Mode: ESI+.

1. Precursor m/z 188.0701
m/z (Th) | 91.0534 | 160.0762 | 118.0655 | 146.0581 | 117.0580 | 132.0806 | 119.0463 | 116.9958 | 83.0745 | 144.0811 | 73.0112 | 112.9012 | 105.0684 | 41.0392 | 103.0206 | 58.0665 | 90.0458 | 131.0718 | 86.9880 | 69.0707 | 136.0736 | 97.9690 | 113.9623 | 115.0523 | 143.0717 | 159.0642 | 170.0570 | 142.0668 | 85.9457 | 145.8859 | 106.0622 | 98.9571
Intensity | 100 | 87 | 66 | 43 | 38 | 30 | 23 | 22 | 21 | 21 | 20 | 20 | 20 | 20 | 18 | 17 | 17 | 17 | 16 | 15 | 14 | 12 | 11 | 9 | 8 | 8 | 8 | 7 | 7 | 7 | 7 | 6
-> The ion is C11H10NO2+.
Peaks:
  160.0762: C10H10NO+
  144.0811: C10H10N+
  132.0806: C9H10N+
  131.0718: C9H9N+•
  118.0655: C8H8N+
  117.0580: C8H7N+•
  91.0534: C7H7+
  90.0458: C7H6+•
  41.0392: C3H5+

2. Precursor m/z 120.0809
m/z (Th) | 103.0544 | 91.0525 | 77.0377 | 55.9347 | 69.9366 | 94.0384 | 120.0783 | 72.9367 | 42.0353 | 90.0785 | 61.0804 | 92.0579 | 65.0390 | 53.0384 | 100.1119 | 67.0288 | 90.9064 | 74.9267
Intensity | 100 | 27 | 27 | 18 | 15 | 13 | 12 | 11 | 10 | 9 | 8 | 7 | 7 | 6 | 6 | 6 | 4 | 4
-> The ion is C8H10N+.
Peaks:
  103.0544: C8H7+
  77.0377: C6H5+
  65.0390: C5H5+
  53.0384: C4H5+

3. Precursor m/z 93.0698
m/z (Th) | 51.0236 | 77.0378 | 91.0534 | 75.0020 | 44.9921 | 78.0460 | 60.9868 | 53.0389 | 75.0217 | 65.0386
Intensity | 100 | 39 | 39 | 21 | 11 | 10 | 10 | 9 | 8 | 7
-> The ion is C7H9+.
Peaks:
  78.0460: C6H6+•
  77.0378: C6H5+
  65.0386: C5H5+
  53.0389: C4H5+
  51.0236: C4H3+

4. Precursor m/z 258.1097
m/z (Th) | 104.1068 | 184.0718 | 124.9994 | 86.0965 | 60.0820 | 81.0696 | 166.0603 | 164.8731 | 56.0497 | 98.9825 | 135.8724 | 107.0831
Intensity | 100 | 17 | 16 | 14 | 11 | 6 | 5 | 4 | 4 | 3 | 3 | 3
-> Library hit: Glycero-3-phosphocholine; C8H20NO6P; [M+H]+; C[N+](C)(C)CCOP(=O)([O-])OCC(O)CO. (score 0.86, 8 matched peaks).
Peaks:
  124.9994: C2H6O4P+
  104.1068: C5H14NO+
  86.0965: C5H12N+

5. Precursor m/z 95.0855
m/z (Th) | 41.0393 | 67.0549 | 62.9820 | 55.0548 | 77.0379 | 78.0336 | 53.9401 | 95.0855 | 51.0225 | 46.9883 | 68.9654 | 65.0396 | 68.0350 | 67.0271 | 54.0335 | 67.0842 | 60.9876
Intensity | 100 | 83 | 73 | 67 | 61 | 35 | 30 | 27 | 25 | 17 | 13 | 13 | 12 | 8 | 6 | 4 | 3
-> The ion is C7H11+.
Peaks:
  95.0855: precursor
  67.0549: C5H7+
  55.0548: C4H7+
  51.0225: C4H3+
  41.0393: C3H5+

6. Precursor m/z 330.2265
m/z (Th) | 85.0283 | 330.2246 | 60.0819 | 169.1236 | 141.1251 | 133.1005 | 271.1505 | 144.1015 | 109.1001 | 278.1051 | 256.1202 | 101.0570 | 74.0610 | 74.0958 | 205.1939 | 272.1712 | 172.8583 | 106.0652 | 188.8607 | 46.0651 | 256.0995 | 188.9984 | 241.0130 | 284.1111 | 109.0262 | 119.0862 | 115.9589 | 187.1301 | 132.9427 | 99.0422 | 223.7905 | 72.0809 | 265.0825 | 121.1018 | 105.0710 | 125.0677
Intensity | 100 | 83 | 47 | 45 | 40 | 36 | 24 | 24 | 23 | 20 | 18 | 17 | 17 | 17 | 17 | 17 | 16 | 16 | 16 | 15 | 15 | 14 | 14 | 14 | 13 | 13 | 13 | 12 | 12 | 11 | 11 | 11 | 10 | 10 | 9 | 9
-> Lipid: CAR 10:1;O (C17H31NO5, [M+H]+). Only the carbons, unsaturation and extra oxygens of the chain are known.
Peaks:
  330.2246: precursor
  205.1939: C15H25+
  144.1015: C7H14NO2+
  133.1005: C10H13+
  121.1018: C9H13+
  119.0862: C9H11+
  109.1001: C8H13+
  106.0652: C7H8N+
  85.0283: C4H5O2+
  74.0958: C4H12N+
  72.0809: C4H10N+
  46.0651: C2H8N+

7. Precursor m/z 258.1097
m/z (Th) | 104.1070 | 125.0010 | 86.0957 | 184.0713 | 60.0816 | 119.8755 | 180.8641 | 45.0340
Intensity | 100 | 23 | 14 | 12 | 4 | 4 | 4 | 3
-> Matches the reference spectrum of Glycero-3-phosphocholine. Formula C8H20NO6P, ion [M+H]+, structure P(=O)([O-])(OCC[N+](C)(C)C)OCC(O)CO. No standard was run, so an isomer is possible. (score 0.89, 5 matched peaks).
Peaks:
  104.1070: C5H14NO+
  86.0957: C5H12N+
  60.0816: C3H10N+

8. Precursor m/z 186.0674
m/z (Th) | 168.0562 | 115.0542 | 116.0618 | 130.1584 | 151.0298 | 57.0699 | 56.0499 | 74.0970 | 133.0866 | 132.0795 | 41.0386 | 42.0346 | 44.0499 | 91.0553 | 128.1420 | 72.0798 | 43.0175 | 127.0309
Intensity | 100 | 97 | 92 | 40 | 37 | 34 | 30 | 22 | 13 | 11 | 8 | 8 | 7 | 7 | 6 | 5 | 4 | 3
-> C9H13ClNO+; most likely C9H12ClNO as [M+H]+. No structure assigned. Class: Benzene and substituted derivatives.
Peaks:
  168.0562: C9H11ClN+
  151.0298: C9H8Cl+
  116.0618: C9H8+•
  72.0798: C4H10N+
  57.0699: C4H9+
  56.0499: C3H6N+
  44.0499: C2H6N+
  42.0346: C2H4N+
  41.0386: C3H5+
Candidates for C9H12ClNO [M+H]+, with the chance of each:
  2-amino-1-(4-chlorophenyl)propan-1-ol, CC(N)C(O)c1ccc(Cl)cc1, p=8%
  2-amino-1-(3-chlorophenyl)propan-1-ol, CC(N)C(O)c1cccc(Cl)c1, p=5%
  not listed, p=87%

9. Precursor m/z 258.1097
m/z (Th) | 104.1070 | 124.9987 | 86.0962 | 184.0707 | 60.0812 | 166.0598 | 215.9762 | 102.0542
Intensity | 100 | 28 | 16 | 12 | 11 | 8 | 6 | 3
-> C8H20NO6P, seen as [M+H]+. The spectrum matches Glycero-3-phosphocholine, C[N+](C)(C)CCOP(=O)([O-])OCC(O)CO (MSI level 2). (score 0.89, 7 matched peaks).
Peaks:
  124.9987: C2H6O4P+
  104.1070: C5H14NO+
  86.0962: C5H12N+
  60.0812: C3H10N+

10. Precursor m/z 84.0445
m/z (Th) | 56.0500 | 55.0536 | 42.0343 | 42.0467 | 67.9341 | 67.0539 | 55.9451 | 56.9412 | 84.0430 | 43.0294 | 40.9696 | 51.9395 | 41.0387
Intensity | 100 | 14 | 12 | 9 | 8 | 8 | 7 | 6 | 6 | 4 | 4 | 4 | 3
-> The ion is C4H6NO+. May be an in-source fragment.
Peaks:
  56.0500: C3H6N+
  42.0343: C2H4N+

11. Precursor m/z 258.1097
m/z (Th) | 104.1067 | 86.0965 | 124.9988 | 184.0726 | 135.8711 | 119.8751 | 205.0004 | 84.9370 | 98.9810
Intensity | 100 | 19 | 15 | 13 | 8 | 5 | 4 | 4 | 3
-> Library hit: Glycero-3-phosphocholine; C8H20NO6P; [M+H]+; C[N+](C)(C)CCOP(=O)([O-])OCC(O)CO. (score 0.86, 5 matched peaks).
Peaks:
  184.0726: C5H15NO4P+
  124.9988: C2H6O4P+
  104.1067: C5H14NO+
  86.0965: C5H12N+

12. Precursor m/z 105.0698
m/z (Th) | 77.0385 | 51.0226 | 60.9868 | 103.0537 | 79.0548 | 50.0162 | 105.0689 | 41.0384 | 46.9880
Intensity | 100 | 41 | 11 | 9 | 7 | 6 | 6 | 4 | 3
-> The ion is C8H9+.
Peaks:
  105.0689: precursor
  79.0548: C6H7+
  77.0385: C6H5+
  51.0226: C4H3+

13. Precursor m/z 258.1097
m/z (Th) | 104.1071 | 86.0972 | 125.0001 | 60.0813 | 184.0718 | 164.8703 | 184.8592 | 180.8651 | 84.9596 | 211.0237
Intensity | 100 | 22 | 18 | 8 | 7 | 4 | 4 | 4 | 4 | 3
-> [M]+, C8H21NO6P, C[N+](C)(C)CCOP(=O)(O)OCC(O)CO, Glycero-3-phosphocholine [level 2]. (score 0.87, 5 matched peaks).
Peaks:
  125.0001: C2H6O4P+
  104.1071: C5H14NO+
  86.0972: C5H12N+
  60.0813: C3H10N+

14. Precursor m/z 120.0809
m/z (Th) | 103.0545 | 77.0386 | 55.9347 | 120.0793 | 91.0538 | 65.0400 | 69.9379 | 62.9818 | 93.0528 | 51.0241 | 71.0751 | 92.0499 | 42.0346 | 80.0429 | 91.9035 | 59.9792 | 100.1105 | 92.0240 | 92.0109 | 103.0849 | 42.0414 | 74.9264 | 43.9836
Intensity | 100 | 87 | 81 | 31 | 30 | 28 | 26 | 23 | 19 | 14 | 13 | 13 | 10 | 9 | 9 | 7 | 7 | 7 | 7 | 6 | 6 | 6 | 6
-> The ion is C8H10N+.
Peaks:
  120.0793: precursor
  103.0545: C8H7+
  92.0499: C6H6N+
  91.0538: C7H7+
  77.0386: C6H5+
  42.0346: C2H4N+

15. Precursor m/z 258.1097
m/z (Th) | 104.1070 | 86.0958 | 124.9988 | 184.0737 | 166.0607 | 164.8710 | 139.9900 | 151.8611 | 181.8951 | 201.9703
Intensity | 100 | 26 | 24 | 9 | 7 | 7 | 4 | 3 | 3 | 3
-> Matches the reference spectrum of Glycero-3-phosphocholine. Formula C8H20NO6P, ion [M+H]+, structure C[N+](C)(C)CCOP(=O)([O-])OCC(O)CO. No standard was run, so an isomer is possible. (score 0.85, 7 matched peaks).
Peaks:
  184.0737: C5H15NO4P+
  124.9988: C2H6O4P+
  104.1070: C5H14NO+
  86.0958: C5H12N+

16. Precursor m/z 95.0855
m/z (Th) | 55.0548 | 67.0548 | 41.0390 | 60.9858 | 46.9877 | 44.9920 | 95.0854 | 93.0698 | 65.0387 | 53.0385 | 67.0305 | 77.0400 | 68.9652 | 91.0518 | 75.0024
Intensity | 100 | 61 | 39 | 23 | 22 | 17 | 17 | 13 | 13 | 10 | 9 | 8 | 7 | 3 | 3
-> The ion is C7H11+.
Peaks:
  95.0854: precursor
  67.0548: C5H7+
  65.0387: C5H5+
  55.0548: C4H7+
  53.0385: C4H5+
  41.0390: C3H5+

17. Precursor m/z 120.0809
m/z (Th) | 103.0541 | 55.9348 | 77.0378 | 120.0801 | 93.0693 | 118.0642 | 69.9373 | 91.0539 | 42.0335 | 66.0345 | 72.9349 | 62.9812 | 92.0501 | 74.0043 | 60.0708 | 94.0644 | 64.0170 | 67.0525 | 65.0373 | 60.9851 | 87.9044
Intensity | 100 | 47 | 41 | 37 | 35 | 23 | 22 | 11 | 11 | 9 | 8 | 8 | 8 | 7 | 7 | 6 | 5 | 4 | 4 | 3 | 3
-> The ion is C8H10N+.
Peaks:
  120.0801: precursor
  103.0541: C8H7+
  94.0644: C6H8N+
  93.0693: C7H9+
  92.0501: C6H6N+
  91.0539: C7H7+
  77.0378: C6H5+
  66.0345: C4H4N+
  64.0170: C4H2N+
  42.0335: C2H4N+

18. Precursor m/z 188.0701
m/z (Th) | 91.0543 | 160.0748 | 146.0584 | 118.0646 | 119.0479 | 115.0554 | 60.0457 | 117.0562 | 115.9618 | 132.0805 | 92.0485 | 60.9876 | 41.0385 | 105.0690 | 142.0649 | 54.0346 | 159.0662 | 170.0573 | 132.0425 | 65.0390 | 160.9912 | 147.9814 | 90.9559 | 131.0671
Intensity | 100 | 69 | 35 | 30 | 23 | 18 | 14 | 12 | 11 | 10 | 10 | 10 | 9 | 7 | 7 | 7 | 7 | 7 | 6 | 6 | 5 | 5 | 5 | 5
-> The ion is C11H10NO2+.
Peaks:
  160.0748: C10H10NO+
  142.0649: C10H8N+
  132.0805: C9H10N+
  118.0646: C8H8N+
  117.0562: C8H7N+•
  105.0690: C8H9+
  92.0485: C6H6N+
  91.0543: C7H7+
  65.0390: C5H5+
  54.0346: C3H4N+
  41.0385: C3H5+

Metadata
Sample origin: Homo sapiens
Instrument: 6545 Q-TOF LC/MS
Title: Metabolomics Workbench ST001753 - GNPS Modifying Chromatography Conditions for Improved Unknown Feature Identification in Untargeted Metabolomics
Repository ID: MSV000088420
